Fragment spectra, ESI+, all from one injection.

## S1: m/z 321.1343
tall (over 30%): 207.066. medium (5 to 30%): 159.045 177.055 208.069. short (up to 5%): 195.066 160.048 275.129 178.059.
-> Fragment formulas: 207.066 C11H11O4+, 159.045 C10H7O2+. mycophenolic acid, C17H20O6, [M+H]+, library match (level 2). SMILES COc1c(C)c2c(c(O)c1CC=C(C)CCC(=O)O)C(=O)OC2 Regioisomers cannot be ruled out by MS2. Class: Isocoumarans. Elutes at 238 s.

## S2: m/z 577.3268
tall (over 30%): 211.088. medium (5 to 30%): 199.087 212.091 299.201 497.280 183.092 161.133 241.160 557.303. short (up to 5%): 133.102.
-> Assigned ions: 211.088 C13H11N2O+, 199.087 C12H11N2O+, 183.092 C12H11N2+. Tentative: Teraspiridole D 130092 (C34H44N2O6, [M+H]+), CC(=O)OC1CC2C(C)(C)OC(=O)CCC2(C)C2CCC3(C)OC4(CC3C12C)c1ccccc1N1C(=O)C2(CC2)NC14, or a close isomer. Compound class: Organoheterocyclic compounds > Naphthofurans. Elutes at 278 s.

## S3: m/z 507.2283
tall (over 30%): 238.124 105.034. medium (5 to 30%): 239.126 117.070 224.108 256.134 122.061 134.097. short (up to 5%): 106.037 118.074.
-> Marker ions: 105.034 benzoyl. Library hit: Asperphenamate; C32H30N2O4; [M+H]+; O=C(NC(COC(=O)C(Cc1ccccc1)NC(=O)c1ccccc1)Cc1ccccc1)c1ccccc1. (Organic acids and derivatives > Carboxylic acids and derivatives). Elutes at 298 s.

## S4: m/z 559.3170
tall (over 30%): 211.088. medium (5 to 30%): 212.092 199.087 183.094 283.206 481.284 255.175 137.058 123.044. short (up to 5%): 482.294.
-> Ion formula C34H43N2O5+; adduct and structure open. Likely class: Naphthofurans. Elutes at 298 s.

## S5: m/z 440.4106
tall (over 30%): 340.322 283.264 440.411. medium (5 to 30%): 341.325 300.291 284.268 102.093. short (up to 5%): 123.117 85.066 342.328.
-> Peaks explained: 340.322 C21H42NO2+, 300.291 C18H38NO2+, 283.264 C18H35O2+, 102.093 C5H12NO+. Likely formula C27H53NO3 ([M+H]+, ion C27H54NO3+). Elutes at 311 s.
Structure candidates for C27H53NO3 [M+H]+, most likely first: CCCCCCCCCCCCCCCC(=O)OCCN1C(C)(C)CC(O)CC1(C)C (in silico): 20%; something else: 80%

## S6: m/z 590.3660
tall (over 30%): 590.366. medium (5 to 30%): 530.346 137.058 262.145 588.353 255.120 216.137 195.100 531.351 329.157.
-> Not annotated. Elutes at 371 s.

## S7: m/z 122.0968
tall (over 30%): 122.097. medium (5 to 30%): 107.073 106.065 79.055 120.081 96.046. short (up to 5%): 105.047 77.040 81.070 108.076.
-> Main product ions: 106.065 C7H8N+, 79.055 C6H7+. Likely formula C8H11N ([M+H]+, ion C8H12N+). Elutes at 397 s.
Structure candidates for C8H11N [M+H]+, most likely first: 2,4,6-Trimethylpyridine, Cc1cc(C)nc(C)c1: 21%; 3,5-Xylidine, Cc1cc(C)cc(N)c1: 4%; 2,3-Xylidine, Cc1cccc(N)c1C: 3%; 2,4-Dimethylaniline, Cc1ccc(N)c(C)c1: 3%; something else: 69%

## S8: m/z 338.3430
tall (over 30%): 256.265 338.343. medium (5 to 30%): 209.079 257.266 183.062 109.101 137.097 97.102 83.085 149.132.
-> Main product ions: 256.265 C16H34NO+, 109.101 C8H13+. Ion formula C22H44NO+; adduct and structure open. Elutes at 404 s.

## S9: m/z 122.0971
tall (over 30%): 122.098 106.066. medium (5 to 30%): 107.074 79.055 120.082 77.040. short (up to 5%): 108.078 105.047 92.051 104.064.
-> Fragment formulas: 106.066 C7H8N+, 92.051 C6H6N+, 79.055 C6H7+. Likely formula C8H11N ([M+H]+, ion C8H12N+). Likely class: Pyridines and derivatives. Elutes at 412 s.
Structure candidates for C8H11N [M+H]+, most likely first: 2,4,6-Trimethylpyridine, Cc1cc(C)nc(C)c1: 38%; 2,3,6-trimethylpyridine, Cc1ccc(C)c(C)n1: 4%; something else: 58%

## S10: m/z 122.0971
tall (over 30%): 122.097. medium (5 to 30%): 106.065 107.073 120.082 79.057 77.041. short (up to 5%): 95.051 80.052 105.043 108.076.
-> Likely formula C8H11N ([M+H]+, ion C8H12N+). Likely class: Pyridines and derivatives. Elutes at 414 s.
Structure candidates for C8H11N [M+H]+, most likely first: 2,4,6-Trimethylpyridine, Cc1cc(C)nc(C)c1: 38%; 2,3,6-trimethylpyridine, Cc1ccc(C)c(C)n1: 4%; something else: 58%

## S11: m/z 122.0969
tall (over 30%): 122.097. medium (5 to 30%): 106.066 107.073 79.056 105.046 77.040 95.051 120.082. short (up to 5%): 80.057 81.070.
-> Fragment formulas: 106.066 C7H8N+, 81.070 C6H9+, 79.056 C6H7+, 77.040 C6H5+. Likely formula C8H11N ([M+H]+, ion C8H12N+). Elutes at 417 s.
Structure candidates for C8H11N [M+H]+, most likely first: 2,4,6-Trimethylpyridine, Cc1cc(C)nc(C)c1: 21%; 3,5-Xylidine, Cc1cc(C)cc(N)c1: 4%; 2,3-Xylidine, Cc1cccc(N)c1C: 3%; 2,4-Dimethylaniline, Cc1ccc(N)c(C)c1: 3%; something else: 69%

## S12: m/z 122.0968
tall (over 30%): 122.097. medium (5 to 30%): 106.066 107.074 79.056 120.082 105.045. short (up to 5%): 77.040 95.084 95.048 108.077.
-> Fragment formulas: 106.066 C7H8N+, 77.040 C6H5+. Likely formula C8H11N ([M+H]+, ion C8H12N+). Likely class: Pyridines and derivatives. Elutes at 419 s.
Structure candidates for C8H11N [M+H]+, most likely first: 2,4,6-Trimethylpyridine, Cc1cc(C)nc(C)c1: 38%; 2,3,6-trimethylpyridine, Cc1ccc(C)c(C)n1: 4%; something else: 58%

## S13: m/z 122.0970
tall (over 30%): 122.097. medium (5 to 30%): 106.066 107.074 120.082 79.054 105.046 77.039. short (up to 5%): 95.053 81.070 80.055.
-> Main product ions: 106.066 C7H8N+, 81.070 C6H9+, 79.054 C6H7+, 77.039 C6H5+. Likely formula C8H11N ([M+H]+, ion C8H12N+). Likely class: Pyridines and derivatives. Elutes at 449 s.
Structure candidates for C8H11N [M+H]+, most likely first: 2,4,6-Trimethylpyridine, Cc1cc(C)nc(C)c1: 38%; 2,3,6-trimethylpyridine, Cc1ccc(C)c(C)n1: 4%; something else: 58%

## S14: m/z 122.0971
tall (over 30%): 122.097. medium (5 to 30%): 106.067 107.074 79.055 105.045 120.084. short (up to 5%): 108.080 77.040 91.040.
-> Fragment formulas: 106.067 C7H8N+, 79.055 C6H7+, 77.040 C6H5+. Likely formula C8H11N ([M+H]+, ion C8H12N+). Likely class: Pyridines and derivatives. Elutes at 451 s.
Structure candidates for C8H11N [M+H]+, most likely first: 2,4,6-Trimethylpyridine, Cc1cc(C)nc(C)c1: 38%; 2,3,6-trimethylpyridine, Cc1ccc(C)c(C)n1: 4%; something else: 58%

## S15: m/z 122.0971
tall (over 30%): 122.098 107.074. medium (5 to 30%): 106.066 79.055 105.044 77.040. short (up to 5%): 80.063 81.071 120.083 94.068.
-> Assigned ions: 106.066 C7H8N+, 81.071 C6H9+, 79.055 C6H7+, 77.040 C6H5+. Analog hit: 3,5-Dimethylpyridine | Cc1cncc(C)c1 | [M+H]+ | delta +14.0157 | +CH2. Formula C8H11N, [M+H]+. Suggests one more CH2 (methylated form or homolog). The link is tentative. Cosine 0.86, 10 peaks. Elutes at 453 s.

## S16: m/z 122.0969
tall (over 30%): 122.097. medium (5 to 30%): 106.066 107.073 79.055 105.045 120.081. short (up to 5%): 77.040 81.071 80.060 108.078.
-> Fragments: 106.066 C7H8N+, 79.055 C6H7+, 77.040 C6H5+. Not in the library, but it fragments like 3,5-Dimethylpyridine (Cc1cncc(C)c1) offset by +14.0157 = +CH2. Ion C8H12N+, neutral C8H11N. Most simply one more CH2 (methylated form or homolog), position undetermined. Treat the relationship as a lead only. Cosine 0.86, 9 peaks. Elutes at 455 s.

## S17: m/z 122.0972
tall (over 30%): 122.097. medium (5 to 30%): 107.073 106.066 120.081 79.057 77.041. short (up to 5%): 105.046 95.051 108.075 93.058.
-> Likely formula C8H11N ([M+H]+, ion C8H12N+). Likely class: Pyridines and derivatives. Elutes at 489 s.
Structure candidates for C8H11N [M+H]+, most likely first: 2,4,6-Trimethylpyridine, Cc1cc(C)nc(C)c1: 38%; 2,3,6-trimethylpyridine, Cc1ccc(C)c(C)n1: 4%; something else: 58%

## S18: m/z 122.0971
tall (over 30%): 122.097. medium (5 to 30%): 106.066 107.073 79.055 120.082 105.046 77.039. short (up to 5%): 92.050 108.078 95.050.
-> Assigned ions: 106.066 C7H8N+, 79.055 C6H7+. Likely formula C8H11N ([M+H]+, ion C8H12N+). Likely class: Pyridines and derivatives. Elutes at 493 s.
Structure candidates for C8H11N [M+H]+, most likely first: 2,4,6-Trimethylpyridine, Cc1cc(C)nc(C)c1: 38%; 2,3,6-trimethylpyridine, Cc1ccc(C)c(C)n1: 4%; something else: 58%

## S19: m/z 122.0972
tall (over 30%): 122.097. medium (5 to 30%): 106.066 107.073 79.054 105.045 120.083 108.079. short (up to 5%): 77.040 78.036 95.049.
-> Peaks explained: 106.066 C7H8N+, 79.054 C6H7+. Likely formula C8H11N ([M+H]+, ion C8H12N+). Likely class: Pyridines and derivatives. Elutes at 494 s.
Structure candidates for C8H11N [M+H]+, most likely first: 2,4,6-Trimethylpyridine, Cc1cc(C)nc(C)c1: 38%; 2,3,6-trimethylpyridine, Cc1ccc(C)c(C)n1: 4%; something else: 58%

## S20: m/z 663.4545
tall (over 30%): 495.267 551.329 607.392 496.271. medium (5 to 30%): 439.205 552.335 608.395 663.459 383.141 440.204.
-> Fragment formulas: 607.392 C38H56O4P+, 551.329 C34H48O4P+, 495.267 C30H40O4P+, 439.205 C26H32O4P+. Tris(2,4-di-tert-butylphenyl)phosphate, C42H63O4P, [M+H]+, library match (level 2). SMILES c1cc(OP(=O)(Oc2ccc(C(C)(C)C)cc2C(C)(C)C)Oc2ccc(C(C)(C)C)cc2C(C)(C)C)c(C(C)(C)C)cc1C(C)(C)C A positional isomer or stereoisomer could give the same spectrum. Class: Organic acids and derivatives / Organic phosphoric acids and derivatives. Elutes at 519 s.

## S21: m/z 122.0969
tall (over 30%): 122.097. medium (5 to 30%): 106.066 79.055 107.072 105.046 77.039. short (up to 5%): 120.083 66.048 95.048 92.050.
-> Fragment formulas: 106.066 C7H8N+, 79.055 C6H7+, 77.039 C6H5+. Likely formula C8H11N ([M+H]+, ion C8H12N+). Likely class: Pyridines and derivatives. Elutes at 527 s.
Structure candidates for C8H11N [M+H]+, most likely first: 2,4,6-Trimethylpyridine, Cc1cc(C)nc(C)c1: 38%; 2,3,6-trimethylpyridine, Cc1ccc(C)c(C)n1: 4%; something else: 58%

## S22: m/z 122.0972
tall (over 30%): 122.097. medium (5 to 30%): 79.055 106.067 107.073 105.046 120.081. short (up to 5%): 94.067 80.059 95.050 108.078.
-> Peaks explained: 106.067 C7H8N+, 79.055 C6H7+. Likely formula C8H11N ([M+H]+, ion C8H12N+). Likely class: Pyridines and derivatives. Elutes at 530 s.
Structure candidates for C8H11N [M+H]+, most likely first: 2,4,6-Trimethylpyridine, Cc1cc(C)nc(C)c1: 38%; 2,3,6-trimethylpyridine, Cc1ccc(C)c(C)n1: 4%; something else: 58%

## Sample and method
Mass spectrometer: impact HD
Preparation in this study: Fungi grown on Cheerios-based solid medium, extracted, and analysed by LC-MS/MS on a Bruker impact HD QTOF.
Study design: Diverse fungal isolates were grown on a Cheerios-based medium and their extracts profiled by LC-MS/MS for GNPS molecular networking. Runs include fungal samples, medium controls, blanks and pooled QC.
This injection: material: fungal culture extract; run type: medium control; medium: Cheerios-based medium
Project: Metabolomic fungi samples grown on a Cheerios-based medium UPDATED
MassIVE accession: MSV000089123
